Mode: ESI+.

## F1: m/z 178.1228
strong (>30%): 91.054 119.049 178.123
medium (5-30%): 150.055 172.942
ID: Composition C11H16NO+; not identified further. It comes off at 0.7 min.
Candidates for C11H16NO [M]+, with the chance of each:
- [(E)-2-(4-hydroxyphenyl)ethenyl]-trimethylazanium, C[N+](C)(C)C=Cc1ccc(O)cc1 (0.12)
- trimethyl(phenacyl)azanium, C[N+](C)(C)CC(=O)c1ccccc1 (0.10)
- trimethyl-(4-methylbenzoyl)azanium, Cc1ccc(C(=O)[N+](C)(C)C)cc1 (0.06)
- (2-formylphenyl)methyl-trimethylazanium, C[N+](C)(C)Cc1ccccc1C=O (0.05)
- other (0.67)

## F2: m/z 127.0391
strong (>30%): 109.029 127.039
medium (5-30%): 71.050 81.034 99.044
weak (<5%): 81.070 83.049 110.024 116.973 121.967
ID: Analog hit: patulin | O=C1C=C2C(=CCOC2O)O1 | [M+H]+ | delta -27.9949 | -CO. Likely C6H6O3, observed as [M+H]+. The link is tentative. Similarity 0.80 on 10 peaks. It comes off at 0.7 min.

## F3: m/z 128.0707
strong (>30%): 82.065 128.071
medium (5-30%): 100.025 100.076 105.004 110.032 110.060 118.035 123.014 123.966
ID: Composition C6H10NO2+; not identified further. It comes off at 0.7 min.

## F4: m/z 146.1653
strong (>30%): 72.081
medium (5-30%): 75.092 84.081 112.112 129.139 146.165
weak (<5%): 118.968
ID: Putatively spermidine (C7H19N3, [M+H]+): NCCCCNCCCN No standard was run, so an isomer is possible. Compound class: Organonitrogen compounds. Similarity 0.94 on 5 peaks. It comes off at 0.8 min.

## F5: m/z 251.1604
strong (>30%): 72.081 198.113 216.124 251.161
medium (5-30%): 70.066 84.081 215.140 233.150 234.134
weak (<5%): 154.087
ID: Ion C10H23N2O5+, likely [M+H]+ of C10H22N2O5; structure open. Likely class: Organooxygen compounds. It comes off at 0.8 min.
Candidates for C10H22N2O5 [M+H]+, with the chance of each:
- NCCCCNCC(=O)C(O)C(O)C(O)CO (in silico) (0.05)
- NCCCCNC1C(O)OC(CO)C(O)C1O (in silico) (0.04)
- NCCCCNCC1(O)OC(CO)C(O)C1O (in silico) (0.04)
- NCCCCNC(C=O)C(O)C(O)C(O)CO (in silico) (0.03)
- other (0.84)

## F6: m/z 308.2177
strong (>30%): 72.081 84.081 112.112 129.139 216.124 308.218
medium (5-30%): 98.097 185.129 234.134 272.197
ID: Ion C13H30N3O5+, likely [M+H]+ of C13H29N3O5; structure open. Likely class: Organooxygen compounds. It comes off at 0.9 min.

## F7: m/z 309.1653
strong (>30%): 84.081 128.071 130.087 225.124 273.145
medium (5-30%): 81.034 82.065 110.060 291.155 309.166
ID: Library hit: fructosyl-lysine; C12H24N2O7; [M+H]+; NC(CCCCNCC(=O)C(O)C(O)C(O)CO)C(=O)O. Isomers are not excluded. Class: Carboxylic acids and derivatives. It comes off at 0.9 min.

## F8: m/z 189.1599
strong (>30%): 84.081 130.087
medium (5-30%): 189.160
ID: Composition C9H21N2O2+; not identified further. Likely class: Carboxylic acids and derivatives. It comes off at 0.9 min.

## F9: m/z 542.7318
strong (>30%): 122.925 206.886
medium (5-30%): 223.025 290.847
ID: Unassigned. It comes off at 0.9 min.

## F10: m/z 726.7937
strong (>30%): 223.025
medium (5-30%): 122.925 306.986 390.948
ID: Unknown. It comes off at 1.0 min.

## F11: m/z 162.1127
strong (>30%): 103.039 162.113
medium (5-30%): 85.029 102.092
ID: Composition C7H16NO3+; not identified further. Likely class: Organonitrogen compounds. It comes off at 1.0 min.

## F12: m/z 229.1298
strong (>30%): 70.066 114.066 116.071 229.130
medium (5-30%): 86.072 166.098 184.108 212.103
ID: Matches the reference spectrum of N(delta)-(5-Methyl-4-oxo-2-imidazolin-2-yl)ornithine. Formula C9H16N4O3, ion [M+H]+, structure CC1N=C(NCCCC(N)C(=O)O)NC1=O. Alternative with the same formula: Cc1[nH]c(NCCCC(N)C(=O)O)nc1O. (Carboxylic acids and derivatives). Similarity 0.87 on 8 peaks. It comes off at 1.0 min.

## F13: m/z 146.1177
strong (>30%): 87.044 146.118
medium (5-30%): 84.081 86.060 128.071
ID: Composition C7H16NO2+; not identified further. Likely class: Carboxylic acids and derivatives. It comes off at 1.0 min.

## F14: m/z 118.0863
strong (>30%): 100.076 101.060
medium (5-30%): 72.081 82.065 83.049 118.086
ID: Composition C5H12NO2+; not identified further. Possibly formed in the source. It comes off at 1.1 min.

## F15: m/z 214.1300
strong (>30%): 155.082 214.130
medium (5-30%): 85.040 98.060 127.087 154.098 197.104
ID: Ion C8H16N5O2+, likely [M+H]+ of C8H15N5O2; structure open. Likely class: Carboxylic acids and derivatives. It comes off at 1.1 min.
Candidates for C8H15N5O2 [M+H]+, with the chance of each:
- 2-[3-[(2S)-3,6-dioxopiperazin-2-yl]propyl]guanidine, NC(N)=NCCCC1NC(=O)CNC1=O (0.46)
- other (0.54)

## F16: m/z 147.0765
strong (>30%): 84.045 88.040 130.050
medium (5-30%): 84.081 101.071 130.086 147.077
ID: C5H10N2O3, seen as [M+H]+. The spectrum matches Glutamine, N=C(O)CCC(N)C(=O)O (MSI level 2). Belongs to Organic acids and derivatives / Carboxylic acids and derivatives. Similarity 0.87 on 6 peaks. It comes off at 1.1 min.

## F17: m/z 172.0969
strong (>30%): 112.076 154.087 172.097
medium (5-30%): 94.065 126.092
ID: Composition C8H14NO3+; not identified further. It comes off at 1.1 min.

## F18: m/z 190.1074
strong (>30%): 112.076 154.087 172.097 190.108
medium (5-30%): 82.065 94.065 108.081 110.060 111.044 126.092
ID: Composition C8H16NO4+; not identified further. It comes off at 1.1 min.

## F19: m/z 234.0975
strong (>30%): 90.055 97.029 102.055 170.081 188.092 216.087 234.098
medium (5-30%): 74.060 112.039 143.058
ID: Composition C9H16NO6+; not identified further. Likely class: Carboxylic acids and derivatives. It comes off at 1.1 min.

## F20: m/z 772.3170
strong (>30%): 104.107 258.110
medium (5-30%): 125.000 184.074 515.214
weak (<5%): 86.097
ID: No confident match or formula. It comes off at 1.1 min.

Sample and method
Source: Penicillium
Acquired on: Q Exactive
Study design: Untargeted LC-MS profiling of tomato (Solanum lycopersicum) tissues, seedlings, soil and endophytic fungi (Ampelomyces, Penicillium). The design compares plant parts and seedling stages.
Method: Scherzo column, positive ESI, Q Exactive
Time: 24 h
Material: fungal Mycelia
Extract: methanol-water (1:1)
Study: Tomato Endophyte Positive Mode
